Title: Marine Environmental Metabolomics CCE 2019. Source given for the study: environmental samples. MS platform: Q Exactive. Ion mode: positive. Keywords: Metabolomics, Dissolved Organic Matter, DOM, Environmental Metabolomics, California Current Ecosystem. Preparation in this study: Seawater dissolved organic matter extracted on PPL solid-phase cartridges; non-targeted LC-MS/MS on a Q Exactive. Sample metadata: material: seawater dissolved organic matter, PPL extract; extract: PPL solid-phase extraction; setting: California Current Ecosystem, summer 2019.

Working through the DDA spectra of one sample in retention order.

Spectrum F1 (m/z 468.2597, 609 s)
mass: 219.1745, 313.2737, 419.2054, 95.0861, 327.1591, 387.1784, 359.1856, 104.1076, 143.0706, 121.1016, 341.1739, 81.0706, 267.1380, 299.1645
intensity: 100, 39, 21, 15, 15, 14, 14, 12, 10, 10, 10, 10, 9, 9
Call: Likely formula C24H34O8 ([M+NH4]+, ion C24H38NO8+).

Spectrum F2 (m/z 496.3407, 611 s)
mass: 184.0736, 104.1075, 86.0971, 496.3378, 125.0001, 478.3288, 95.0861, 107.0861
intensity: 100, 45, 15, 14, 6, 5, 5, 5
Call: Lipid: LPC 16:0 (C24H50NO7P, [M+H]+). Branching and the place of the chain on the backbone are not determined.

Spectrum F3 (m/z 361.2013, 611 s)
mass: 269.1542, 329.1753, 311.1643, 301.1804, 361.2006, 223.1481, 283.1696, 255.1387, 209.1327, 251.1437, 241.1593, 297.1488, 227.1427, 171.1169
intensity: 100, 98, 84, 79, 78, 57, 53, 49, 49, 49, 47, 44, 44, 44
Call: Composition C21H29O5+; not identified further.

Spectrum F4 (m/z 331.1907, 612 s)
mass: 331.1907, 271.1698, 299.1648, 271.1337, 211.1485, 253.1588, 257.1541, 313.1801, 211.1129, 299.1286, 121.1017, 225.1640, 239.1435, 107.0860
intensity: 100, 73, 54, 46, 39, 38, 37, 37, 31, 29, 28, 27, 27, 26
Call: Fragments: 299.1648 C19H23O3+, 271.1698 C18H23O2+, 271.1337 C17H19O3+, 257.1541 C17H21O2+, 253.1588 C18H21O+, 211.1485 C16H19+. Composition C20H27O4+; not identified further.

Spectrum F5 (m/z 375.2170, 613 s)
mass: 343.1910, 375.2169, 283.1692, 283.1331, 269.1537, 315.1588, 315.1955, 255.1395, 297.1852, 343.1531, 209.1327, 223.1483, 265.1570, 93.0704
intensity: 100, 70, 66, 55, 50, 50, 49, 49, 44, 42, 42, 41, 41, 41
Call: Composition C22H31O5+; not identified further.

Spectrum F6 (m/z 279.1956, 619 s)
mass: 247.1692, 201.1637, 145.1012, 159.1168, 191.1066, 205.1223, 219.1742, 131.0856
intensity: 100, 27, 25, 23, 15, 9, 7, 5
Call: Composition C17H27O3+; not identified further.

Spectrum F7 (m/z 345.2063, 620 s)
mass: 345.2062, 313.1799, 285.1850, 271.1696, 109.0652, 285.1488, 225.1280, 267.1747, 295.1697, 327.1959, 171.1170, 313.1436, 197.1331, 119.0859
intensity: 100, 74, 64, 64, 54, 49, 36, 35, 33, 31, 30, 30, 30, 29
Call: Fragments: 313.1799 C20H25O3+, 285.1850 C19H25O2+, 271.1696 C18H23O2+. Composition C21H29O4+; not identified further.

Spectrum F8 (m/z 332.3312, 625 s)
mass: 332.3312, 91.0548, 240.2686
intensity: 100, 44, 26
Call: Composition C23H42N+; not identified further. Class: Benzene and substituted derivatives.
